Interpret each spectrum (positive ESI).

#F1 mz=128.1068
128.107 100 precursor
118.967 4
110.060 2
104.952 2
97.020 2
88.969 2
88.076 4 C4H10NO+ loss of C3H4
87.019 3
86.941 3
85.007 4
81.071 2 C6H9+ loss of CH5NO
70.065 26 C4H8N+ loss of C3H6O
69.070 10 C5H9+ loss of C2H5NO
59.931 9
59.061 4
58.066 2 C3H8N+ loss of C4H6O
55.935 3
Annotation?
Ion formula C7H14NO+; adduct and structure open. Estimated probability 0.99. RT 513 s.
Possible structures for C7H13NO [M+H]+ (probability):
- 0.13 1-acetylpiperidine, CC(=O)N1CCCCC1
- 0.87 something else

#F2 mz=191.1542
191.153 95 precursor
174.128 6 C12H16N+ loss of NH3
148.112 100 C10H14N+ loss of C2H5N
What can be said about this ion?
Likely formula C12H18N2 ([M+H]+, ion C12H19N2+). Estimated probability 0.96. RT 522 s.
Possible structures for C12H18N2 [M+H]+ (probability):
- 0.08 1-(2,3-dimethylphenyl)piperazine, Cc1cccc(N2CCNCC2)c1C
- 0.06 1-(3,4-dimethylphenyl)piperazine, Cc1ccc(N2CCNCC2)cc1C
- 0.05 1-(3,5-dimethylphenyl)piperazine, Cc1cc(C)cc(N2CCNCC2)c1
- 0.81 something else

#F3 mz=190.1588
190.159 100 precursor
174.115 4
150.133 3
149.023 29
148.112 39 C10H14N+ loss of C3H6
148.087 4
137.041 3
107.968 3
67.047 3
What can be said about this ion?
Ion formula C13H20N+; adduct and structure open. Estimated probability 1.00. RT 522 s.
Possible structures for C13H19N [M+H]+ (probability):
- 0.04 3,3-dimethyl-6-propan-2-yl-1,2-dihydroindole, CC(C)c1ccc2c(c1)NCC2(C)C
- 0.04 2-methyl-8-propan-2-yl-1,2,3,4-tetrahydroquinoline, CC1CCc2cccc(C(C)C)c2N1
- 0.04 3,3-dimethyl-7-propan-2-yl-1,2-dihydroindole, CC(C)c1cccc2c1NCC2(C)C
- 0.88 something else

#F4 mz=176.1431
176.143 100 precursor
162.135 1
160.112 2 C11H14N+ loss of CH4
155.183 1
153.937 3
135.927 2
135.105 1
134.096 30 C9H12N+ loss of C3H6
127.128 1
99.993 1
61.047 1
Best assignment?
Ion formula C12H18N+; adduct and structure open. Estimated probability 1.00. RT 545 s.

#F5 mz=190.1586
190.159 100 precursor
149.023 9
148.112 20 C10H14N+ loss of C3H6
107.089 2
97.872 2
91.979 2
87.995 2
What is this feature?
Ion formula C13H20N+; adduct and structure open. Estimated probability 0.99. RT 563 s.

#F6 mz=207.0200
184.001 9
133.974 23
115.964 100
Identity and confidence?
Unassigned. RT 589 s.

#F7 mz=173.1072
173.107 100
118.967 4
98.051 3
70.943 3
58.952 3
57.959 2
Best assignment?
No annotation. RT 623 s.

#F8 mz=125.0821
125.082 100 precursor
117.111 1
116.972 2
84.056 7 C3H6N3+ loss of C2H3N
84.044 3
83.061 2 C4H7N2+ loss of CH2N2
What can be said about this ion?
Ion formula C5H9N4+; adduct and structure open. Estimated probability 1.00. RT 655 s.

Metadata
MS platform: Q Exactive
This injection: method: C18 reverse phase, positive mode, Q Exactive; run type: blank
Project: CMI - SEED - Cecum Metabolomics
Keywords: rat, cecum, SEED, CMI
